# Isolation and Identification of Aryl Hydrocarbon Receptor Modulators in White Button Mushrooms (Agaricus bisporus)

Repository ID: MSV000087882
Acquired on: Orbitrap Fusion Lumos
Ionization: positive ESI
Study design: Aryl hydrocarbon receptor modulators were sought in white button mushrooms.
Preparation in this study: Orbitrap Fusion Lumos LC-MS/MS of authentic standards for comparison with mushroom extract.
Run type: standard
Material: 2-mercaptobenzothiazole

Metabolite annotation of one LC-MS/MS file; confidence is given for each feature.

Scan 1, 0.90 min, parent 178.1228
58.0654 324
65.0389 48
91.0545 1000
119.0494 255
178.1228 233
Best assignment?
C11H16NO+; most likely C11H15NO as [M+H]+. No structure assigned.
Peak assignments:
- m/z 58.0654 C3H8N+
- m/z 65.0389 C5H5+
- m/z 91.0545 C7H7+ loss of C4H9NO
- m/z 119.0494 C8H7O+ loss of C3H9N
- m/z 178.1228 C11H16NO+ precursor

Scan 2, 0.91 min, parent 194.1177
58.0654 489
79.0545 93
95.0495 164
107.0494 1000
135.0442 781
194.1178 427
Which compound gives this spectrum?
Composition C11H16NO2+; not identified further.
Peak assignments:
- m/z 58.0654 C3H8N+
- m/z 79.0545 C6H7+
- m/z 95.0495 C6H7O+ loss of C5H9NO
- m/z 107.0494 C7H7O+ loss of C4H9NO
- m/z 135.0442 C8H7O2+ loss of C3H9N
- m/z 194.1178 C11H16NO2+ precursor
Ranked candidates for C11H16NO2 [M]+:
- (4-carboxyphenyl)methyl-trimethylazanium, C[N+](C)(C)Cc1ccc(C(=O)O)cc1 (0.25)
- C[N+](C)(C)CC(=O)c1ccc(O)cc1 (in silico) (0.05)
- something else (0.70)

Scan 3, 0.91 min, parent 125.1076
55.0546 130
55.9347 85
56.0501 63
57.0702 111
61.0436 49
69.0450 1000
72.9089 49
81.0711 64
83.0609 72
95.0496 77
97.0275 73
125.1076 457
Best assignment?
Composition C7H13N2+; not identified further.
Peak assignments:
- m/z 55.0546 C4H7+ loss of C3H6N2
- m/z 56.0501 C3H6N+ loss of C4H7N
- m/z 57.0702 C4H9+ loss of C3H4N2
- m/z 69.0450 C3H5N2+ loss of C4H8
- m/z 83.0609 C4H7N2+ loss of C3H6
- m/z 125.1076 C7H13N2+ precursor

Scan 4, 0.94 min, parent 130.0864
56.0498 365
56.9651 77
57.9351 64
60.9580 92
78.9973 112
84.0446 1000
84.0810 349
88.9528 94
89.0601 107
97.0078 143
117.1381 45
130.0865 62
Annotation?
Composition C6H12NO2+; not identified further.
Peak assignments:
- m/z 56.0498 C3H6N+ loss of C3H6O2
- m/z 84.0446 C4H6NO+ loss of C2H6O
- m/z 84.0810 C5H10N+ loss of CH2O2
- m/z 89.0601 C4H9O2+ loss of C2H3N
- m/z 130.0865 C6H12NO2+ precursor

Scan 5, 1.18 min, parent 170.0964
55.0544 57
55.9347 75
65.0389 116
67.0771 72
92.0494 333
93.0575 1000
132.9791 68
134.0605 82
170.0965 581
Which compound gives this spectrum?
Composition C12H12N+; not identified further. Class: Benzene and substituted derivatives.
Peak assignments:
- m/z 55.0544 C4H7+
- m/z 65.0389 C5H5+
- m/z 92.0494 C6H6N+ loss of C6H6
- m/z 93.0575 C6H7N+•
- m/z 170.0965 C12H12N+ precursor

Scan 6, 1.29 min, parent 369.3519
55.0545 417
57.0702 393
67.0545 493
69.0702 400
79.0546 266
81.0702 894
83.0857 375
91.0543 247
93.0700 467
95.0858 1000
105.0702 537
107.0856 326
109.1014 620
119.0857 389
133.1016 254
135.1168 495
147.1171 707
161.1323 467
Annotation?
Composition C27H45+; not identified further.
Peak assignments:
- m/z 55.0545 C4H7+
- m/z 57.0702 C4H9+
- m/z 67.0545 C5H7+
- m/z 69.0702 C5H9+
- m/z 79.0546 C6H7+
- m/z 81.0702 C6H9+
- m/z 83.0857 C6H11+
- m/z 91.0543 C7H7+
- m/z 93.0700 C7H9+
- m/z 95.0858 C7H11+
- m/z 105.0702 C8H9+
- m/z 107.0856 C8H11+
- m/z 109.1014 C8H13+
- m/z 119.0857 C9H11+
- m/z 133.1016 C10H13+
- m/z 135.1168 C10H15+
- m/z 147.1171 C11H15+
- m/z 161.1323 C12H17+

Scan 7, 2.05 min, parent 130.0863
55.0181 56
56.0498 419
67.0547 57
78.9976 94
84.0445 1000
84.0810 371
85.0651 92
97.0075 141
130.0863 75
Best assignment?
Composition C6H12NO2+; not identified further.
Peak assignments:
- m/z 55.0181 C3H3O+ loss of C3H9NO
- m/z 56.0498 C3H6N+ loss of C3H6O2
- m/z 67.0547 C5H7+ loss of CH5NO2
- m/z 84.0445 C4H6NO+ loss of C2H6O
- m/z 84.0810 C5H10N+ loss of CH2O2
- m/z 85.0651 C5H9O+ loss of CH3NO
- m/z 130.0863 C6H12NO2+ precursor

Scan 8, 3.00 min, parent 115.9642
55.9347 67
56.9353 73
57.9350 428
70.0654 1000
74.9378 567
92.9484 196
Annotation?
No annotation.
